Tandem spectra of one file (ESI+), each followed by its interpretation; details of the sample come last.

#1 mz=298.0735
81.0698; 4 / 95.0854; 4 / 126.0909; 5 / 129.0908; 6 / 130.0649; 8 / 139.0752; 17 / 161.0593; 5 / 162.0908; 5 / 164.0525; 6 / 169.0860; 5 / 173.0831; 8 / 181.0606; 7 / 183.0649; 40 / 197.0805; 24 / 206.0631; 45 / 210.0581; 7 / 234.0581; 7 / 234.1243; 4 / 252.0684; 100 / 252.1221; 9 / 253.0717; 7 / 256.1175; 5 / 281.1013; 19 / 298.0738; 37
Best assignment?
Likely formula C13H15NO5S ([M+H]+, ion C13H16NO5S+). Estimated probability 0.92. Retention 3.2 min.
Annotated peaks: 298.0738 C13H16NO5S+ precursor; 252.0684 C12H14NO3S+ (CH2O2 lost); 234.0581 C12H12NO2S+ (CH2O2 + H2O lost); 210.0581 C10H12NO2S+ (C3H4O3 lost); 206.0631 C11H12NOS+ (C2H4O4 lost); 197.0805 C10H13O4+ (C3H3NOS lost); 183.0649 C9H11O4+ (C4H5NOS lost); 169.0860 C9H13O3+ (C4H3NO2S lost); 164.0525 C9H10NS+ (C4H6O5 lost); 162.0908 C10H12NO+ (C3H4O4S lost); 161.0593 C10H9O2+ (C3H7NO3S lost); 139.0752 C8H11O2+ (C5H5NO3S lost); 130.0649 C9H8N+ (C4H8O5S lost); 129.0908 C7H13O2+ (C6H3NO3S lost); 126.0909 C7H12NO+ (C6H4O4S lost); 95.0854 C7H11+; 81.0698 C6H9+

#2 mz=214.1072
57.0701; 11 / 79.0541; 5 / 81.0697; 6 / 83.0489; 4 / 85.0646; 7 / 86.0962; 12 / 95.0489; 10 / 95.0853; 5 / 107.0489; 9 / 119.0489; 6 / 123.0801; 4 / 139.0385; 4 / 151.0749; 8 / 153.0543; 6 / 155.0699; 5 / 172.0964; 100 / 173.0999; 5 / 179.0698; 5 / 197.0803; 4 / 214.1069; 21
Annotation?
The ion is C10H16NO4+. Estimated probability 1.00. Retention 3.1 min.
Annotated peaks: 214.1069 C10H16NO4+ precursor; 197.0803 C10H13O4+ (NH3 lost); 179.0698 C10H11O3+ (H2O + NH3 lost); 172.0964 C8H14NO3+ (C2H2O lost); 155.0699 C8H11O3+ (C2H5NO lost); 153.0543 C8H9O3+ (C2H7NO lost); 151.0749 C9H11O2+ (CH5NO2 lost); 139.0385 C7H7O3+ (C3H9NO lost); 123.0801 C8H11O+ (C2H5NO3 lost); 119.0489 C8H7O+ (C2H9NO3 lost); 107.0489 C7H7O+ (C3H9NO3 lost); 95.0853 C7H11+ (C3H5NO4 lost); 95.0489 C6H7O+ (C4H9NO3 lost); 86.0962 C5H12N+ (C5H4O4 lost); 85.0646 C5H9O+ (C5H7NO3 lost); 83.0489 C5H7O+ (C5H9NO3 lost); 81.0697 C6H9+ (C4H7NO4 lost); 79.0541 C6H7+ (C4H9NO4 lost); 57.0701 C4H9+ (C6H7NO4 lost)

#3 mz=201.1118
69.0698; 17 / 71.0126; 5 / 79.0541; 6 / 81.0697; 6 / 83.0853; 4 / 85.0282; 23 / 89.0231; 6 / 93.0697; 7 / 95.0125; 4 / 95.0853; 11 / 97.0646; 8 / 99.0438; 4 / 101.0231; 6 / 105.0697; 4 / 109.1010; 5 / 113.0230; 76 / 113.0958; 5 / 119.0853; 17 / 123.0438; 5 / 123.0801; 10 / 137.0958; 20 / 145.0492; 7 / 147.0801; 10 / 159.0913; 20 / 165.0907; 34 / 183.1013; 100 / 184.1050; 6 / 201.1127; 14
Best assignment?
The ion is C10H17O4+. Estimated probability 1.00. Retention 3.1 min.
Annotated peaks: 201.1127 C10H17O4+ precursor; 183.1013 C10H15O3+ (H2O lost); 165.0907 C10H13O2+ (2 H2O lost); 147.0801 C10H11O+ (3 H2O lost); 145.0492 C6H9O4+ (C4H8 lost); 137.0958 C9H13O+ (CH2O2 + H2O lost); 123.0801 C8H11O+ (C2H6O3 lost); 123.0438 C7H7O2+ (C3H10O2 lost); 119.0853 C9H11+ (CH6O4 lost); 113.0958 C7H13O+ (C3H4O3 lost); 113.0230 C5H5O3+ (C5H12O lost); 109.1010 C8H13+ (C2H4O4 lost); 105.0697 C8H9+ (C2H8O4 lost); 101.0231 C4H5O3+ (C6H12O lost); 99.0438 C5H7O2+ (C5H10O2 lost); 97.0646 C6H9O+ (C4H8O3 lost); 95.0853 C7H11+ (C3H6O4 lost); 95.0125 C5H3O2+ (C5H14O2 lost); 93.0697 C7H9+ (C3H8O4 lost); 89.0231 C3H5O3+ (C7H12O lost); 85.0282 C4H5O2+ (C6H12O2 lost); 83.0853 C6H11+ (C4H6O4 lost); 81.0697 C6H9+ (C4H8O4 lost); 79.0541 C6H7+ (C4H10O4 lost); 71.0126 C3H3O2+ (C7H14O2 lost); 69.0698 C5H9+ (C5H8O4 lost)

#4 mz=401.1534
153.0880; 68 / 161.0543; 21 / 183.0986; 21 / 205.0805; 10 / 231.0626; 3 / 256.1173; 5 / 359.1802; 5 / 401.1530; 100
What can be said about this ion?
Unassigned. Retention 3.1 min.

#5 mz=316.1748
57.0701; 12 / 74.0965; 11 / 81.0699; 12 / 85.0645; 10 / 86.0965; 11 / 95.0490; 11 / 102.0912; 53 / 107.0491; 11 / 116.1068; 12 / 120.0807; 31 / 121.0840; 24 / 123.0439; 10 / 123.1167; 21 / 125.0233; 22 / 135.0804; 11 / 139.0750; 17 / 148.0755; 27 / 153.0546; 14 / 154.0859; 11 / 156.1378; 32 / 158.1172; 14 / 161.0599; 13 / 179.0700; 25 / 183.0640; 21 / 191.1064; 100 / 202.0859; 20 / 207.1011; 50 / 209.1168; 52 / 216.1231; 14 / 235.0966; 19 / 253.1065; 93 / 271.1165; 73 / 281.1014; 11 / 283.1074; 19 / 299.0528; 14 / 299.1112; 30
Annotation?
The ion is C15H26NO6+. Estimated probability 0.99. Retention 3.2 min.
Annotated peaks: 271.1165 C13H19O6+ (C2H7N lost); 253.1065 C13H17O5+ (C2H9NO lost); 235.0966 C13H15O4+ (C2H11NO2 lost); 216.1231 C10H18NO4+ (C5H8O2 lost); 209.1168 C12H17O3+ (C3H9NO3 lost); 207.1011 C12H15O3+ (C3H11NO3 lost); 202.0859 C12H12NO2+ (C3H14O4 lost); 191.1064 C12H15O2+ (C3H11NO4 lost); 183.0640 C9H11O4+ (C6H15NO2 lost); 161.0599 C10H9O2+ (C5H17NO4 lost); 158.1172 C8H16NO2+ (C7H10O4 lost); 156.1378 C9H18NO+ (C6H8O5 lost); 154.0859 C8H12NO2+ (C7H14O4 lost); 153.0546 C8H9O3+ (C7H17NO3 lost); 139.0750 C8H11O2+ (C7H15NO4 lost); 135.0804 C9H11O+ (C6H15NO5 lost); 125.0233 C6H5O3+ (C9H21NO3 lost); 123.1167 C9H15+ (C6H11NO6 lost); 123.0439 C7H7O2+ (C8H19NO4 lost); 107.0491 C7H7O+; 95.0490 C6H7O+; 85.0645 C5H9O+; 81.0699 C6H9+; 57.0701 C4H9+

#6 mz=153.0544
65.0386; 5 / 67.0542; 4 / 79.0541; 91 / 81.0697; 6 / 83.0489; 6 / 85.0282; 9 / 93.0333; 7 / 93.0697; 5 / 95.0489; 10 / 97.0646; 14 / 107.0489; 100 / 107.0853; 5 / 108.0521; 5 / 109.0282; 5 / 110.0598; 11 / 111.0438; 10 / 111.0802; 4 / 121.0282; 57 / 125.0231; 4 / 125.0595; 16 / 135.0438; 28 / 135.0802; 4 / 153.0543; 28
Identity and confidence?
The ion is C8H9O3+. Estimated probability 1.00. Retention 3.1 min.
Annotated peaks: 153.0543 C8H9O3+ precursor; 135.0438 C8H7O2+ (H2O lost); 125.0595 C7H9O2+ (CO lost); 125.0231 C6H5O3+ (C2H4 lost); 121.0282 C7H5O2+ (CH4O lost); 111.0438 C6H7O2+ (C2H2O lost); 109.0282 C6H5O2+ (C2H4O lost); 107.0489 C7H7O+ (CH2O2 lost); 97.0646 C6H9O+ (C2O2 lost); 95.0489 C6H7O+ (C2H2O2 lost); 93.0333 C6H5O+ (C2H4O2 lost); 85.0282 C4H5O2+ (C4H4O lost); 83.0489 C5H7O+ (C3H2O2 lost); 81.0697 C6H9+ (C2O3 lost); 79.0541 C6H7+ (C2H2O3 lost); 67.0542 C5H7+ (C3H2O3 lost); 65.0386 C5H5+ (C3H4O3 lost)

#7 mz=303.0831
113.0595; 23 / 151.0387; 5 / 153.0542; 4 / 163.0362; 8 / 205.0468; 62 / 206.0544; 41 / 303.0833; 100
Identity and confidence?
Likely formula C14H16O6 ([M+Na]+, ion C14H16NaO6+). Estimated probability 0.96. Retention 3.2 min.
Annotated peaks: 303.0833 C14H16NaO6+ precursor; 206.0544 C9H11NaO4+•; 205.0468 C9H10NaO4+ (C5H6O2 lost); 163.0362 C7H8NaO3+ (C7H8O3 lost); 153.0542 C8H9O3+ (C6H7NaO3 lost); 151.0387 C8H7O3+ (C6H9NaO3 lost); 113.0595 C6H9O2+ (C8H7NaO4 lost)
Possible structures for C14H16O6 [M+Na]+ (probability): COc1cc(C(C)(O)C2OC(=O)C=C2C)oc(=O)c1C (in silico): 0.14; COC1=CC(=O)OC2(C)C1C1C(OC)=CC(=O)OC12C: 0.04; something else: 0.82

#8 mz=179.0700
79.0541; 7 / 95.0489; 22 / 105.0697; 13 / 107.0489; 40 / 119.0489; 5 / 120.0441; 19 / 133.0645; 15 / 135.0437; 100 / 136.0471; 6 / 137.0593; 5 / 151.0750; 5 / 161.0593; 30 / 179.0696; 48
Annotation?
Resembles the [M+H-H2O]+ spectrum of Caffeic acid (O=C(O)C=Cc1ccc(O)c(O)c1, m/z 163.0390); the precursor differs by +CH4. 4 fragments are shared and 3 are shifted. Ion formula C10H11O3+. Treat the relationship as a lead only. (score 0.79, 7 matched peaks). Retention 3.1 min.
Annotated peaks: 179.0696 C10H11O3+ precursor; 161.0593 C10H9O2+ (H2O lost); 151.0750 C9H11O2+ (CO lost); 135.0437 C8H7O2+ (C2H4O lost); 133.0645 C9H9O+ (CH2O2 lost); 107.0489 C7H7O+ (C3H4O2 lost); 105.0697 C8H9+ (C2H2O3 lost); 95.0489 C6H7O+ (C4H4O2 lost); 79.0541 C6H7+ (C4H4O3 lost)

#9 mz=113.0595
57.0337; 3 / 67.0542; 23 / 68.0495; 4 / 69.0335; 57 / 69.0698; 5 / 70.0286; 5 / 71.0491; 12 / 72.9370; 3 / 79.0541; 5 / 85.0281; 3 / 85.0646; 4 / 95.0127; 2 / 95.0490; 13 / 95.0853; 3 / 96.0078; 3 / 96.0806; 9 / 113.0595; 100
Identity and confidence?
The ion is C6H9O2+. May be an in-source fragment. Estimated probability 1.00. Retention 3.2 min.
Annotated peaks: 113.0595 C6H9O2+ precursor; 95.0490 C6H7O+ (H2O lost); 85.0646 C5H9O+ (CO lost); 85.0281 C4H5O2+ (C2H4 lost); 71.0491 C4H7O+ (C2H2O lost); 69.0698 C5H9+ (CO2 lost); 69.0335 C4H5O+ (C2H4O lost); 67.0542 C5H7+ (CH2O2 lost); 57.0337 C3H5O+ (C3H4O lost)

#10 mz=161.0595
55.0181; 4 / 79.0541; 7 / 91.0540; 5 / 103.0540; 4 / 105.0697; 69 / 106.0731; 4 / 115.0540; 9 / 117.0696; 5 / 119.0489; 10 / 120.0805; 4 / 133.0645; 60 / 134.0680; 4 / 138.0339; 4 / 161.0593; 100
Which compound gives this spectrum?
The ion is C10H9O2+. Estimated probability 1.00. Retention 3.0 min.
Annotated peaks: 161.0593 C10H9O2+ precursor; 133.0645 C9H9O+ (CO lost); 119.0489 C8H7O+ (C2H2O lost); 117.0696 C9H9+ (CO2 lost); 115.0540 C9H7+ (CH2O2 lost); 105.0697 C8H9+ (C2O2 lost); 103.0540 C8H7+ (C2H2O2 lost); 91.0540 C7H7+ (C3H2O2 lost); 79.0541 C6H7+ (C4H2O2 lost); 55.0181 C3H3O+ (C7H6O lost)

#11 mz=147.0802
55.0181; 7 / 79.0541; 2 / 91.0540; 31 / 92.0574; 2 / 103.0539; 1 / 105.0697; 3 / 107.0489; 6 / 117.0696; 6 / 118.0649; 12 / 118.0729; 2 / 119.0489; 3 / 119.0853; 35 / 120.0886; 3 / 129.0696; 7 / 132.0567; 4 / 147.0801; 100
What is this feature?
The ion is C10H11O+. Estimated probability 1.00. Retention 3.2 min.
Annotated peaks: 147.0801 C10H11O+ precursor; 132.0567 C9H8O+•; 129.0696 C10H9+ (H2O lost); 119.0853 C9H11+ (CO lost); 119.0489 C8H7O+ (C2H4 lost); 117.0696 C9H9+ (CH2O lost); 107.0489 C7H7O+ (C3H4 lost); 105.0697 C8H9+ (C2H2O lost); 103.0539 C8H7+ (C2H4O lost); 91.0540 C7H7+ (C3H4O lost); 79.0541 C6H7+ (C4H4O lost); 55.0181 C3H3O+ (C7H8 lost)

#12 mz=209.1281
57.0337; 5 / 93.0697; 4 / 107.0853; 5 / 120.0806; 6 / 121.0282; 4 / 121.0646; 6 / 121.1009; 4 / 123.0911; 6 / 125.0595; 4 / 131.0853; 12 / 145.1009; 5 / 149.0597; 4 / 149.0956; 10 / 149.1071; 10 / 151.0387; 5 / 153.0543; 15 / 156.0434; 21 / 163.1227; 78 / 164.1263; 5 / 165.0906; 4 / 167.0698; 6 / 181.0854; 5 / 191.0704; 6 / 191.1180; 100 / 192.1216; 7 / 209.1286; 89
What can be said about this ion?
The ion is C11H17N2O2+. Estimated probability 0.99. Retention 3.0 min.
Annotated peaks: 209.1286 C11H17N2O2+ precursor; 191.1180 C11H15N2O+ (H2O lost); 165.0906 C10H13O2+ (CH4N2 lost); 163.1227 C10H15N2+ (CH2O2 lost); 149.1071 C9H13N2+ (C2H4O2 lost); 149.0956 C10H13O+ (CH4N2O lost); 149.0597 C9H9O2+ (C2H8N2 lost); 131.0853 C10H11+ (CH6N2O2 lost); 125.0595 C7H9O2+ (C4H8N2 lost); 123.0911 C7H11N2+ (C4H6O2 lost); 121.1009 C9H13+ (C2H4N2O2 lost); 121.0646 C8H9O+ (C3H8N2O lost); 121.0282 C7H5O2+ (C4H12N2 lost); 120.0806 C8H10N+ (C3H7NO2 lost); 107.0853 C8H11+ (C3H6N2O2 lost); 93.0697 C7H9+ (C4H8N2O2 lost); 57.0337 C3H5O+ (C8H12N2O lost)

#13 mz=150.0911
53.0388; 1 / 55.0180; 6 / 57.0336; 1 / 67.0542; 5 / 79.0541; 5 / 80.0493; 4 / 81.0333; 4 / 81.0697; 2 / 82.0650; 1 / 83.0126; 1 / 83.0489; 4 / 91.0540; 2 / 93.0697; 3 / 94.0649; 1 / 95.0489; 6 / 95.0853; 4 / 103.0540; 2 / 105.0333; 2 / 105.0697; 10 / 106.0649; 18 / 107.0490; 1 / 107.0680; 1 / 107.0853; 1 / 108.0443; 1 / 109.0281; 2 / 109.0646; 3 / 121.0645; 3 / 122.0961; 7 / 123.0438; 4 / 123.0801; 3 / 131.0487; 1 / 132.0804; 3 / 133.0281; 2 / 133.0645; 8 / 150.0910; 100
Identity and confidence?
The ion is C9H12NO+. May be an in-source fragment. Estimated probability 0.99. Retention 3.1 min.
Annotated peaks: 150.0910 C9H12NO+ precursor; 133.0645 C9H9O+ (NH3 lost); 132.0804 C9H10N+ (H2O lost); 123.0801 C8H11O+ (HCN lost); 122.0961 C8H12N+ (CO lost); 121.0645 C8H9O+ (CH3N lost); 109.0646 C7H9O+ (C2H3N lost); 108.0443 C6H6NO+ (C3H6 lost); 107.0853 C8H11+ (HNCO lost); 107.0490 C7H7O+ (C2H5N lost); 106.0649 C7H8N+ (C2H4O lost); 105.0697 C8H9+ (CH3NO lost); 105.0333 C7H5O+ (C2H7N lost); 103.0540 C8H7+ (CH5NO lost); 95.0853 C7H11+ (C2HNO lost); 95.0489 C6H7O+ (C3H5N lost); 94.0649 C6H8N+ (C3H4O lost); 93.0697 C7H9+ (C2H3NO lost); 91.0540 C7H7+ (C2H5NO lost); 83.0489 C5H7O+ (C4H5N lost); 82.0650 C5H8N+ (C4H4O lost); 81.0697 C6H9+ (C3H3NO lost); 81.0333 C5H5O+ (C4H7N lost); 80.0493 C5H6N+ (C4H6O lost); 79.0541 C6H7+ (C3H5NO lost); 67.0542 C5H7+ (C4H5NO lost); 57.0336 C3H5O+ (C6H7N lost); 55.0180 C3H3O+ (C6H9N lost); 53.0388 C4H5+ (C5H7NO lost)

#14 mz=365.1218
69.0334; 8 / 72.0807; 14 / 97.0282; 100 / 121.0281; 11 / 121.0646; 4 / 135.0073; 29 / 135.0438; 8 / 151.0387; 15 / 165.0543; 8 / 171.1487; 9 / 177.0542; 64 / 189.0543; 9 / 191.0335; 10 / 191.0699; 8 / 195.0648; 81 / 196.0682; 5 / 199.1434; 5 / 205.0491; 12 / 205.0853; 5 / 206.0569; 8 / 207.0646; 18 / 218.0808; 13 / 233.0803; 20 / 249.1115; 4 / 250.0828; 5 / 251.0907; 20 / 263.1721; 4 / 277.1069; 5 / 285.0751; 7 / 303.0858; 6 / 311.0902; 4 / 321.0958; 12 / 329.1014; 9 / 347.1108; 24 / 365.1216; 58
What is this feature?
Ion formula probably C18H21O8+. Estimated probability 0.86. Retention 3.1 min.
Annotated peaks: 365.1216 C18H21O8+ precursor; 347.1108 C18H19O7+ (H2O lost); 329.1014 C18H17O6+ (2 H2O lost); 321.0958 C16H17O7+ (C2H4O lost); 311.0902 C18H15O5+ (3 H2O lost); 303.0858 C16H15O6+ (C2H6O2 lost); 285.0751 C16H13O5+ (C2H8O3 lost); 277.1069 C15H17O5+ (C3H4O3 lost); 251.0907 C13H15O5+ (C5H6O3 lost); 249.1115 C14H17O4+ (C4H4O4 lost); 233.0803 C13H13O4+ (C5H8O4 lost); 207.0646 C11H11O4+ (C7H10O4 lost); 205.0853 C12H13O3+ (C6H8O5 lost); 205.0491 C11H9O4+ (C7H12O4 lost); 195.0648 C10H11O4+ (C8H10O4 lost); 191.0699 C11H11O3+ (C7H10O5 lost); 191.0335 C10H7O4+ (C8H14O4 lost); 189.0543 C11H9O3+ (C7H12O5 lost); 177.0542 C10H9O3+ (C8H12O5 lost); 165.0543 C9H9O3+; 151.0387 C8H7O3+; 135.0438 C8H7O2+; 121.0646 C8H9O+; 121.0281 C7H5O2+; 97.0282 C5H5O2+; 69.0334 C4H5O+

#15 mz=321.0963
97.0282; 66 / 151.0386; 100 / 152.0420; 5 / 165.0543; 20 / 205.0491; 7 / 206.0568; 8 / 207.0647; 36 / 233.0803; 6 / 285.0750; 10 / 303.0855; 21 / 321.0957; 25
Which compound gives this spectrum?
The ion is C16H17O7+. Estimated probability 0.99. Retention 3.1 min.
Annotated peaks: 321.0957 C16H17O7+ precursor; 303.0855 C16H15O6+ (H2O lost); 285.0750 C16H13O5+ (2 H2O lost); 233.0803 C13H13O4+ (C3H4O3 lost); 207.0647 C11H11O4+ (C5H6O3 lost); 205.0491 C11H9O4+ (C5H8O3 lost); 165.0543 C9H9O3+ (C7H8O4 lost); 151.0386 C8H7O3+ (C8H10O4 lost); 97.0282 C5H5O2+

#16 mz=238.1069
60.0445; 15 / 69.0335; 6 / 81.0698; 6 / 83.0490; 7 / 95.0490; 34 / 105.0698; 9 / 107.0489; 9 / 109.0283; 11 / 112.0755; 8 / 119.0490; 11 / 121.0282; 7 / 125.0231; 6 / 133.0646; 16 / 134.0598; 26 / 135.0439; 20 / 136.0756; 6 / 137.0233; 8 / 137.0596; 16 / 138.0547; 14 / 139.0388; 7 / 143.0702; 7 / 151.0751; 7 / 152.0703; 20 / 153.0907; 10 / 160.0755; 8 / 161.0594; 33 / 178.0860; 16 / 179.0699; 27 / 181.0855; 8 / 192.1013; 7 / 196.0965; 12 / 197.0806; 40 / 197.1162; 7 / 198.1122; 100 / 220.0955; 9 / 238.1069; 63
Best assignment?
The ion is C12H16NO4+. Estimated probability 0.99. Retention 3.0 min.
Annotated peaks: 238.1069 C12H16NO4+ precursor; 220.0955 C12H14NO3+ (H2O lost); 197.0806 C10H13O4+ (C2H3N lost); 196.0965 C10H14NO3+ (C2H2O lost); 192.1013 C11H14NO2+ (CH2O2 lost); 181.0855 C10H13O3+ (C2H3NO lost); 179.0699 C10H11O3+ (C2H5NO lost); 178.0860 C10H12NO2+ (C2H4O2 lost); 161.0594 C10H9O2+ (C2H7NO2 lost); 160.0755 C10H10NO+ (C2H6O3 lost); 153.0907 C9H13O2+ (C3H3NO2 lost); 152.0703 C8H10NO2+ (C4H6O2 lost); 151.0751 C9H11O2+ (C3H5NO2 lost); 143.0702 C7H11O3+ (C5H5NO lost); 139.0388 C7H7O3+ (C5H9NO lost); 138.0547 C7H8NO2+ (C5H8O2 lost); 137.0596 C8H9O2+ (C4H7NO2 lost); 137.0233 C7H5O3+ (C5H11NO lost); 136.0756 C8H10NO+ (C4H6O3 lost); 135.0439 C8H7O2+ (C4H9NO2 lost); 134.0598 C8H8NO+ (C4H8O3 lost); 133.0646 C9H9O+ (C3H7NO3 lost); 125.0231 C6H5O3+ (C6H11NO lost); 121.0282 C7H5O2+ (C5H11NO2 lost); 119.0490 C8H7O+ (C4H9NO3 lost); 112.0755 C6H10NO+ (C6H6O3 lost); 109.0283 C6H5O2+ (C6H11NO2 lost); 107.0489 C7H7O+ (C5H9NO3 lost); 105.0698 C8H9+ (C4H7NO4 lost); 95.0490 C6H7O+ (C6H9NO3 lost); 83.0490 C5H7O+ (C7H9NO3 lost); 81.0698 C6H9+ (C6H7NO4 lost); 69.0335 C4H5O+ (C8H11NO3 lost); 60.0445 C2H6NO+ (C10H10O3 lost)

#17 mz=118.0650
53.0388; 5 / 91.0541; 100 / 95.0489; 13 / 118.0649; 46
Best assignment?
The ion is C8H8N+. Estimated probability 1.00. Retention 3.1 min.
Annotated peaks: 118.0649 C8H8N+ precursor; 91.0541 C7H7+ (HCN lost); 53.0388 C4H5+ (C4H3N lost)

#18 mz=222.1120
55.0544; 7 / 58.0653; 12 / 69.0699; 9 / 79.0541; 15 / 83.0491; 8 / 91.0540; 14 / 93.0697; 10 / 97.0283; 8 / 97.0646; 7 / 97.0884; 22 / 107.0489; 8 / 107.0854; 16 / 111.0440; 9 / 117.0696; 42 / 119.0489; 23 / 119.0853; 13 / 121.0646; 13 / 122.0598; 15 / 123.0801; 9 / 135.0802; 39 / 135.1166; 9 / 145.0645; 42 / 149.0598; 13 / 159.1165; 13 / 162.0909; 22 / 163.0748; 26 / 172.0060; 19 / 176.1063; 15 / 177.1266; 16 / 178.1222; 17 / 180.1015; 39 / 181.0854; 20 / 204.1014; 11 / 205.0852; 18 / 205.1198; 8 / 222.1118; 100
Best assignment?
The ion is C12H16NO3+. Estimated probability 0.99. Retention 3.2 min.
Annotated peaks: 222.1118 C12H16NO3+ precursor; 205.0852 C12H13O3+ (NH3 lost); 204.1014 C12H14NO2+ (H2O lost); 181.0854 C10H13O3+ (C2H3N lost); 180.1015 C10H14NO2+ (C2H2O lost); 178.1222 C11H16NO+ (CO2 lost); 176.1063 C11H14NO+ (CH2O2 lost); 163.0748 C10H11O2+ (C2H5NO lost); 162.0909 C10H12NO+ (C2H4O2 lost); 149.0598 C9H9O2+ (C3H7NO lost); 145.0645 C10H9O+ (C2H7NO2 lost); 135.1166 C10H15+ (C2HNO3 lost); 135.0802 C9H11O+ (C3H5NO2 lost); 123.0801 C8H11O+ (C4H5NO2 lost); 122.0598 C7H8NO+ (C5H8O2 lost); 121.0646 C8H9O+ (C4H7NO2 lost); 119.0853 C9H11+ (C3H5NO3 lost); 119.0489 C8H7O+ (C4H9NO2 lost); 117.0696 C9H9+ (C3H7NO3 lost); 111.0440 C6H7O2+ (C6H9NO lost); 107.0854 C8H11+ (C4H5NO3 lost); 107.0489 C7H7O+ (C5H9NO2 lost); 97.0646 C6H9O+ (C6H7NO2 lost); 97.0283 C5H5O2+ (C7H11NO lost); 93.0697 C7H9+ (C5H7NO3 lost); 91.0540 C7H7+ (C5H9NO3 lost); 83.0491 C5H7O+ (C7H9NO2 lost); 79.0541 C6H7+ (C6H9NO3 lost); 69.0699 C5H9+ (C7H7NO3 lost); 58.0653 C3H8N+ (C9H8O3 lost); 55.0544 C4H7+ (C8H9NO3 lost)

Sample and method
Species: Alternaria
Instrument: Q Exactive
Sample metadata: time: 3 weeks; method: C18 reverse phase, positive ESI, Q Exactive; material: fungal culture extract; extract: ethyl acetate
Project: Chemical and Genetic Fungal Diversity
Tags: LCMS, ALTERNARIA
